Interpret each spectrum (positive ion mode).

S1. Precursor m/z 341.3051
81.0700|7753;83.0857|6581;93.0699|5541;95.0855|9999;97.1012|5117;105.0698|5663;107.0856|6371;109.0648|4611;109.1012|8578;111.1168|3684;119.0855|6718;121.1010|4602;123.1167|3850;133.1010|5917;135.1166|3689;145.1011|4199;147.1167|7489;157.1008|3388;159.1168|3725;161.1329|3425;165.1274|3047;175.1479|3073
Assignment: Ion formula probably C21H41O3+. (p = 0.68). Retention time: 653 s.
Peak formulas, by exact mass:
  81.0700 = C6H9+
  83.0857 = C6H11+
  93.0699 = C7H9+
  95.0855 = C7H11+
  97.1012 = C7H13+
  105.0698 = C8H9+
  107.0856 = C8H11+
  109.0648 = C7H9O+
  109.1012 = C8H13+
  111.1168 = C8H15+
  119.0855 = C9H11+
  123.1167 = C9H15+
  135.1166 = C10H15+
  147.1167 = C11H15+
  159.1168 = C12H15+
  161.1329 = C12H17+
  165.1274 = C11H17O+
  175.1479 = C13H19+

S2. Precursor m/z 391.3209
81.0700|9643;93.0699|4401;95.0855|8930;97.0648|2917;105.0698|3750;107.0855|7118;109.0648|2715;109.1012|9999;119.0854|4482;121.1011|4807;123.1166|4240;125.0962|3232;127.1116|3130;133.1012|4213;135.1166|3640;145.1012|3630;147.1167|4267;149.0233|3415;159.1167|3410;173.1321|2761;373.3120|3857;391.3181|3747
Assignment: Composition C25H43O3+; not identified further. (p = 0.99). Retention time: 651 s.
Peak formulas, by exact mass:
  81.0700 = C6H9+
  93.0699 = C7H9+
  95.0855 = C7H11+
  97.0648 = C6H9O+
  105.0698 = C8H9+
  107.0855 = C8H11+
  109.0648 = C7H9O+
  109.1012 = C8H13+
  119.0854 = C9H11+
  123.1166 = C9H15+
  125.0962 = C8H13O+
  127.1116 = C8H15O+
  135.1166 = C10H15+
  147.1167 = C11H15+
  159.1167 = C12H15+
  173.1321 = C13H17+
  391.3181 = C25H43O3+ (precursor)

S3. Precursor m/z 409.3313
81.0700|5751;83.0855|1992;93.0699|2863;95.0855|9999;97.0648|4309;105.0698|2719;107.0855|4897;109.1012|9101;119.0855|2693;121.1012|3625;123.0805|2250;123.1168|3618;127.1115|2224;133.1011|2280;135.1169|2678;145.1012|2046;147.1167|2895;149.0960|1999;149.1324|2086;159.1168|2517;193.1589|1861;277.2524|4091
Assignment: Composition C25H45O4+; not identified further. (p = 0.99). Retention time: 656 s.
Peak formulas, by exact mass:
  81.0700 = C6H9+
  83.0855 = C6H11+
  93.0699 = C7H9+
  95.0855 = C7H11+
  97.0648 = C6H9O+
  105.0698 = C8H9+
  107.0855 = C8H11+
  109.1012 = C8H13+
  119.0855 = C9H11+
  123.1168 = C9H15+
  127.1115 = C8H15O+
  135.1169 = C10H15+
  147.1167 = C11H15+
  149.0960 = C10H13O+
  149.1324 = C11H17+
  159.1168 = C12H15+
  193.1589 = C13H21O+
  277.2524 = C19H33O+

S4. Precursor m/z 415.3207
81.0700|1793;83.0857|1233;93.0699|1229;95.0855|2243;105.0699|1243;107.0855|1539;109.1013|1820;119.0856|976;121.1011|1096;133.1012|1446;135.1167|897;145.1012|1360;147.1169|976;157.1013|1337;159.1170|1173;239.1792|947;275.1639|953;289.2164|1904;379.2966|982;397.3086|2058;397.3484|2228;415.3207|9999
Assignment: Composition C27H43O3+; not identified further. (p = 0.99). Retention time: 656 s.
Peak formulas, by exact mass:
  81.0700 = C6H9+
  83.0857 = C6H11+
  93.0699 = C7H9+
  95.0855 = C7H11+
  105.0699 = C8H9+
  107.0855 = C8H11+
  109.1013 = C8H13+
  119.0856 = C9H11+
  135.1167 = C10H15+
  147.1169 = C11H15+
  157.1013 = C12H13+
  159.1170 = C12H15+
  239.1792 = C18H23+
  275.1639 = C17H23O3+
  289.2164 = C19H29O2+
  397.3086 = C27H41O2+ loss of H2O
  415.3207 = C27H43O3+ (precursor)

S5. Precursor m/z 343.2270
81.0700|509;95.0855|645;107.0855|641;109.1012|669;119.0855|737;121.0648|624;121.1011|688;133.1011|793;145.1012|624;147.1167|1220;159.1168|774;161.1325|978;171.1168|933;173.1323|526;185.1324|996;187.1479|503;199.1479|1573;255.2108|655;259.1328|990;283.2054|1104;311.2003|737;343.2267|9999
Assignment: Composition C22H31O3+; not identified further. (p = 1.00). Retention time: 651 s.
Peak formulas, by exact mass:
  81.0700 = C6H9+
  95.0855 = C7H11+
  107.0855 = C8H11+
  109.1012 = C8H13+
  119.0855 = C9H11+
  121.0648 = C8H9O+
  147.1167 = C11H15+
  159.1168 = C12H15+
  161.1325 = C12H17+
  171.1168 = C13H15+
  173.1323 = C13H17+
  185.1324 = C14H17+
  187.1479 = C14H19+
  199.1479 = C15H19+
  255.2108 = C19H27+ loss of C3H4O3
  259.1328 = C16H19O3+ loss of C6H12
  283.2054 = C20H27O+ loss of C2H4O2
  311.2003 = C21H27O2+ loss of CH4O
  343.2267 = C22H31O3+ (precursor)

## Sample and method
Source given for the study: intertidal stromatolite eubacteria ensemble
Mass spectrometer: Q Exactive
Method: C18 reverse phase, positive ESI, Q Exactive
Material: pool water (dissolved organic matter)
Site: S7
Setting: stromatolite barrage pool
Title: South African (Nov 2018) stromatolites Dissolved Organic Matter analysis of Schoenmakerskop barrage pool
MassIVE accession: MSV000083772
